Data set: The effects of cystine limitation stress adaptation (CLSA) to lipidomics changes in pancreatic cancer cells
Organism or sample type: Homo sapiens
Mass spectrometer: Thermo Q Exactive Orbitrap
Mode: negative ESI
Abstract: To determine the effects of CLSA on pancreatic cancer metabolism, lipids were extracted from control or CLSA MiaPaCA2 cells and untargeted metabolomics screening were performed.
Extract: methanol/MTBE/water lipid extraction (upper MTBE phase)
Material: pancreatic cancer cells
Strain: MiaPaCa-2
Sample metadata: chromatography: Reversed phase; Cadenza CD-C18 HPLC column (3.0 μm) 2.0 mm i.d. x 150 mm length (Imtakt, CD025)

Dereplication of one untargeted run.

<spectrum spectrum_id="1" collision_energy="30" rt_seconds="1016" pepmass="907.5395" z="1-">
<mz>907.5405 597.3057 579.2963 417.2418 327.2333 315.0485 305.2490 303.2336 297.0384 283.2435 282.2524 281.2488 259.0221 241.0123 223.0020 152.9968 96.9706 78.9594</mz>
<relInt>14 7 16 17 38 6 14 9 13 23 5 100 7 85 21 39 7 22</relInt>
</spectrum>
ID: phosphatidylinositol; PI 18:1_22:6; C49H81O13P; [M-H]-. Chain lengths come from the fragments; sn-positions and double-bond positions are open.
Annotated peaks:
  78.9594 O3P-
  96.9706 H2O4P-
  152.9968 C3H6O5P-
  223.0020 C6H8O7P-
  241.0123 C6H10O8P-
  259.0221 C6H12O9P-
  281.2488 C18H33O2-
  283.2435 C21H31-
  297.0384 C9H14O9P-
  303.2336 C20H31O2-
  305.2490 C20H33O2-
  315.0485 C9H16O10P-
  327.2333 C22H31O2-
  417.2418 C21H38O6P-
  579.2963 C27H48O11P-
  907.5405 C49H80O13P- (precursor)

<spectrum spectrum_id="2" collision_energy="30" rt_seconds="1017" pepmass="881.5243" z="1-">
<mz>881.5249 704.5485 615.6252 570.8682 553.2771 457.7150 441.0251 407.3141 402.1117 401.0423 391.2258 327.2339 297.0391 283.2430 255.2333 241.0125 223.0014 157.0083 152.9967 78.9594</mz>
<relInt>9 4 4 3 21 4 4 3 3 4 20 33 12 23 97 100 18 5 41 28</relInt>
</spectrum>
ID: Likely formula C47H79O13P ([M-H]-, ion C47H78O13P-). Class: Glycerophospholipids. Estimated probability 0.98.
Annotated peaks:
  78.9594 O3P-
  152.9967 C3H6O5P-
  223.0014 C6H8O7P-
  241.0125 C6H10O8P-
  255.2333 C16H31O2-
  283.2430 C21H31-
  297.0391 C9H14O9P-
  327.2339 C22H31O2-
  391.2258 C19H36O6P-
  553.2771 C25H46O11P-
  881.5249 C47H78O13P- (precursor)

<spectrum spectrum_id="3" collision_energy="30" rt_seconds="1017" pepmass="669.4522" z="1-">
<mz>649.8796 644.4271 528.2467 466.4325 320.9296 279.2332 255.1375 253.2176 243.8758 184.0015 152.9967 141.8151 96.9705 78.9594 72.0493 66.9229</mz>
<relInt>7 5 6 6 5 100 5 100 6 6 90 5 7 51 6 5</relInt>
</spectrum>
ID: Head-group and chain ions give phosphatidic acid: PA 16:1_18:2, C37H67O8P, [M-H]-.
Annotated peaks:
  78.9594 O3P-
  96.9705 H2O4P-
  152.9967 C3H6O5P-
  253.2176 C16H29O2-
  255.1375 C10H24O5P-
  279.2332 C18H31O2-

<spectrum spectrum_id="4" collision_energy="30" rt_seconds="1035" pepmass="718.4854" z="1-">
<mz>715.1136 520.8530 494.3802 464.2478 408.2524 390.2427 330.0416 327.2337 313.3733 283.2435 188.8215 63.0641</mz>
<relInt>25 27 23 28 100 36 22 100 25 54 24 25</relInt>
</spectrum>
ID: [M-H]- of PE O-36:7, C41H70NO7P. Estimated probability 0.90.
Annotated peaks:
  283.2435 C21H31-
  327.2337 C22H31O2-
  408.2524 C19H39NO6P-

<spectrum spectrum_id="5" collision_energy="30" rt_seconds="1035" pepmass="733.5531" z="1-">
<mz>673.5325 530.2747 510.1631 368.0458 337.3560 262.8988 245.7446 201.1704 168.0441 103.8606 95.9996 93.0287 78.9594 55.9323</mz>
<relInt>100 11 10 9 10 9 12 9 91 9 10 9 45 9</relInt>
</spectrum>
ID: Fragments are those of a sphingomyelin. Mass fits SM 33:1;O2, C38H77N2O6P, as [M+HCOO]-. Only the total of carbons and double bonds is known.
Annotated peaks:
  78.9594 O3P-
  168.0441 C4H11NO4P-
  673.5325 C37H74N2O6P- loss of C2H4O2

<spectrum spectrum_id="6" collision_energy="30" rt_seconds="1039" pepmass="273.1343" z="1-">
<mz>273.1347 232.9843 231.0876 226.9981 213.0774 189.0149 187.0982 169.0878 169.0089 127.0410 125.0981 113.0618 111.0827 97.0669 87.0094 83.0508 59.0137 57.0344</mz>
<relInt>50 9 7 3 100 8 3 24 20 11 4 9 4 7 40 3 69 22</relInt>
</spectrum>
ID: The ion is C13H21O6-. Estimated probability 1.00.
Annotated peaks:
  57.0344 C3H5O-
  59.0137 C2H3O2-
  87.0094 C3H3O3-
  97.0669 C6H9O-
  113.0618 C6H9O2-
  127.0410 C6H7O3-
  169.0878 C9H13O3-
  213.0774 C10H13O5- loss of C3H8O
  231.0876 C10H15O6- loss of C3H6
  273.1347 C13H21O6- (precursor)

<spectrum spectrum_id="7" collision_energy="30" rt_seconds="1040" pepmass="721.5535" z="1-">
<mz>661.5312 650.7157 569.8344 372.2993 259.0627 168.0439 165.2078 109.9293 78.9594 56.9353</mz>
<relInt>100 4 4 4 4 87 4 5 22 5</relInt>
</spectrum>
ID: sphingomyelin; SM 32:0;O2; C37H77N2O6P; [M+HCOO]-. Sum composition; the individual chains are not resolved.
Annotated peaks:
  78.9594 O3P-
  168.0439 C4H11NO4P-
  661.5312 C36H74N2O6P- loss of C2H4O2

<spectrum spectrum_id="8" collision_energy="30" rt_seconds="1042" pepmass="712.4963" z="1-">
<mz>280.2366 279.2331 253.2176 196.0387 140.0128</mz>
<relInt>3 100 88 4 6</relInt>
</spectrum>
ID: phosphatidylethanolamine; PE 16:1_18:2; C39H72NO8P; [M-H]-.
Annotated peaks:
  140.0128 C2H7NO4P-
  253.2176 C16H29O2-
  279.2331 C18H31O2-

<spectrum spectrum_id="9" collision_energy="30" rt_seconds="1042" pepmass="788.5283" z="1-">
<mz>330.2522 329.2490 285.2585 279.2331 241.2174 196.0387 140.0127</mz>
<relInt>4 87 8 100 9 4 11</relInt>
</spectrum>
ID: phosphatidylethanolamine; PE 18:2_22:5; C45H76NO8P; [M-H]-. Double-bond positions are not determined.
Annotated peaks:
  140.0127 C2H7NO4P-
  196.0387 C5H11NO5P-
  241.2174 C15H29O2-
  279.2331 C18H31O2-
  285.2585 C21H33-
  329.2490 C22H33O2-

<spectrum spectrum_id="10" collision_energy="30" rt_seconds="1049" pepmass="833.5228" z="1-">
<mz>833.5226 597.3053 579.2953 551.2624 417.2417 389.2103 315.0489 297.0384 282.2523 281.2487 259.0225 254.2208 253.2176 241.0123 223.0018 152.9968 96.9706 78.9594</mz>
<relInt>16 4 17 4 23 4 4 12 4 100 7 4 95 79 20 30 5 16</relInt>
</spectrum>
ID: phosphatidylinositol; PI 16:1_18:1; C43H79O13P; [M-H]-. Chain lengths come from the fragments; sn-positions and double-bond positions are open.
Annotated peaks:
  78.9594 O3P-
  96.9706 H2O4P-
  152.9968 C3H6O5P-
  223.0018 C6H8O7P-
  241.0123 C6H10O8P-
  253.2176 C16H29O2-
  259.0225 C6H12O9P-
  281.2487 C18H33O2-
  297.0384 C9H14O9P-
  315.0489 C9H16O10P-
  417.2417 C21H38O6P-
  579.2953 C27H48O11P-
  597.3053 C27H50O12P-
  833.5226 C43H78O13P- (precursor)

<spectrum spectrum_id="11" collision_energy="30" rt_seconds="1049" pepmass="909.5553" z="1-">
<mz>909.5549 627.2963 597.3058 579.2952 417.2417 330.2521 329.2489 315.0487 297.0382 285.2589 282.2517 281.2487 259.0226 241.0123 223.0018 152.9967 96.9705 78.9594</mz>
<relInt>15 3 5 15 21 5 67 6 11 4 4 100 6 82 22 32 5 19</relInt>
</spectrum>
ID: Likely formula C49H83O13P ([M-H]-, ion C49H82O13P-). Estimated probability 0.99.
Annotated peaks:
  78.9594 O3P-
  96.9705 H2O4P-
  152.9967 C3H6O5P-
  223.0018 C6H8O7P-
  241.0123 C6H10O8P-
  259.0226 C6H12O9P-
  281.2487 C18H33O2-
  285.2589 C21H33-
  297.0382 C9H14O9P-
  315.0487 C9H16O10P-
  329.2489 C22H33O2-
  417.2417 C21H38O6P-
  579.2952 C27H48O11P-
  597.3058 C27H50O12P-
  909.5549 C49H82O13P- (precursor)

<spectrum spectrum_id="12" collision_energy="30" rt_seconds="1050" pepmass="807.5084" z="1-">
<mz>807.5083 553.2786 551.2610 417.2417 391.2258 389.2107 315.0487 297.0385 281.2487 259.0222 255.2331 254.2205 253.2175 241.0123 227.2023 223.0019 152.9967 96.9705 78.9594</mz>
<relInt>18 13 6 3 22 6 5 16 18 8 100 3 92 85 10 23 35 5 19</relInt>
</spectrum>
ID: Likely formula C41H77O13P ([M-H]-, ion C41H76O13P-). Class: Glycerophospholipids. Estimated probability 0.97.
Annotated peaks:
  78.9594 O3P-
  96.9705 H2O4P-
  152.9967 C3H6O5P-
  223.0019 C6H8O7P-
  227.2023 C14H27O2-
  241.0123 C6H10O8P-
  253.2175 C16H29O2-
  255.2331 C16H31O2-
  259.0222 C6H12O9P-
  281.2487 C18H33O2-
  297.0385 C9H14O9P-
  315.0487 C9H16O10P-
  391.2258 C19H36O6P-
  551.2610 C25H44O11P-
  553.2786 C25H46O11P-
  807.5083 C41H76O13P- (precursor)

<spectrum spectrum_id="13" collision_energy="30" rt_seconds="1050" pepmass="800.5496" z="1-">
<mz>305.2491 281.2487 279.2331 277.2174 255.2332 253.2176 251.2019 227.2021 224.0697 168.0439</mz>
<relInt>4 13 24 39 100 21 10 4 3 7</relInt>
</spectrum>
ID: Likely formula C42H78NO8P ([M+HCOO]-, ion C43H79NO10P-). Estimated probability 0.95.
Annotated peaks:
  168.0439 C4H11NO4P-
  251.2019 C16H27O2-
  253.2176 C16H29O2-
  255.2332 C16H31O2-
  277.2174 C18H29O2-
  279.2331 C18H31O2-
  281.2487 C18H33O2-

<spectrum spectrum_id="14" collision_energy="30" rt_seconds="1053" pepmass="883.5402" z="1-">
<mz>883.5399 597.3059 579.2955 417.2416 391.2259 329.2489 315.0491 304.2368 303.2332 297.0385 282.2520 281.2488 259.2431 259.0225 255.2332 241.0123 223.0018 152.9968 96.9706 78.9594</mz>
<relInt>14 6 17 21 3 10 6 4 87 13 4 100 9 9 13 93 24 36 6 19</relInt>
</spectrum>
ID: Likely formula C47H81O13P ([M-H]-, ion C47H80O13P-). Class: Glycerophospholipids. Estimated probability 1.00.
Annotated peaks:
  78.9594 O3P-
  96.9706 H2O4P-
  152.9968 C3H6O5P-
  223.0018 C6H8O7P-
  241.0123 C6H10O8P-
  255.2332 C16H31O2-
  259.0225 C6H12O9P-
  259.2431 C19H31-
  281.2488 C18H33O2-
  297.0385 C9H14O9P-
  303.2332 C20H31O2-
  315.0491 C9H16O10P-
  329.2489 C22H33O2-
  417.2416 C21H38O6P-
  579.2955 C27H48O11P-
  597.3059 C27H50O12P-
  883.5399 C47H80O13P- (precursor)

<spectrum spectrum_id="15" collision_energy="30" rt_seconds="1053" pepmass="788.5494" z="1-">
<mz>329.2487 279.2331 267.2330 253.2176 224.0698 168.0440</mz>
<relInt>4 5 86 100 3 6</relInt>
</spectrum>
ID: Likely formula C41H78NO8P ([M+HCOO]-, ion C42H79NO10P-). Estimated probability 0.97.
Annotated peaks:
  168.0440 C4H11NO4P-
  253.2176 C16H29O2-
  267.2330 C17H31O2-
  279.2331 C18H31O2-

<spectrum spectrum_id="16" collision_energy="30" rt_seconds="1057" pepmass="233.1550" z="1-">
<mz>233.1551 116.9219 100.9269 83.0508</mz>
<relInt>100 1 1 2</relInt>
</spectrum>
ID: The ion is C15H21O2-. Estimated probability 0.98.
Annotated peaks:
  83.0508 C5H7O-
  233.1551 C15H21O2- (precursor)

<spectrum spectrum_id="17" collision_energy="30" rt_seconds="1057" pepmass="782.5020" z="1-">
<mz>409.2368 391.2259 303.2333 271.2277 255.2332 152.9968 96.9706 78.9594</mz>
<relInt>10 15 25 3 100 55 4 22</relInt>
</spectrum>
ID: The ion is C42H73NO10P-. Estimated probability 1.00.
Annotated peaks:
  78.9594 O3P-
  152.9968 C3H6O5P-
  255.2332 C16H31O2-
  303.2333 C20H31O2-
  391.2259 C19H36O6P-
  409.2368 C19H38O7P-

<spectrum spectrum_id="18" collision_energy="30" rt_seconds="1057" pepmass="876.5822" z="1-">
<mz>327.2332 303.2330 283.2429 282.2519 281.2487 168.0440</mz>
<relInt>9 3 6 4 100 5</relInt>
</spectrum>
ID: Likely formula C48H82NO8P ([M+HCOO]-, ion C49H83NO10P-). Estimated probability 0.93.
Annotated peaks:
  168.0440 C4H11NO4P-
  281.2487 C18H33O2-
  283.2429 C21H31-
  327.2332 C22H31O2-

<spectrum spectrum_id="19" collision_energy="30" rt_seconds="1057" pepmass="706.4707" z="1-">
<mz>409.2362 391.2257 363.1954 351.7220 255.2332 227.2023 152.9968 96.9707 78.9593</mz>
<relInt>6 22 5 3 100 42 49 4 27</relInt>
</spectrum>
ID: Likely formula C36H70NO10P ([M-H]-, ion C36H69NO10P-). Class: Glycerophospholipids. Estimated probability 0.97.
Annotated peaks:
  78.9593 O3P-
  152.9968 C3H6O5P-
  227.2023 C14H27O2-
  255.2332 C16H31O2-
  391.2257 C19H36O6P-
  409.2362 C19H38O7P-

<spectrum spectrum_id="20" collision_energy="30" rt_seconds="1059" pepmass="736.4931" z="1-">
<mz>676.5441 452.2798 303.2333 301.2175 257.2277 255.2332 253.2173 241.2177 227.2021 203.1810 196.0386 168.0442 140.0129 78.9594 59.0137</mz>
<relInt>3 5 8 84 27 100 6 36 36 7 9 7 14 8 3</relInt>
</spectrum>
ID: [M-H]- of PE 16:0_20:5, C41H72NO8P (rule-based lipid annotation). Chain lengths come from the fragments; sn-positions and double-bond positions are open.
Annotated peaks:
  78.9594 O3P-
  140.0129 C2H7NO4P-
  168.0442 C4H11NO4P-
  196.0386 C5H11NO5P-
  203.1810 C15H23-
  227.2021 C14H27O2-
  241.2177 C15H29O2-
  253.2173 C16H29O2-
  255.2332 C16H31O2-
  257.2277 C19H29-
  301.2175 C20H29O2-
  303.2333 C20H31O2-
  452.2798 C21H43NO7P-
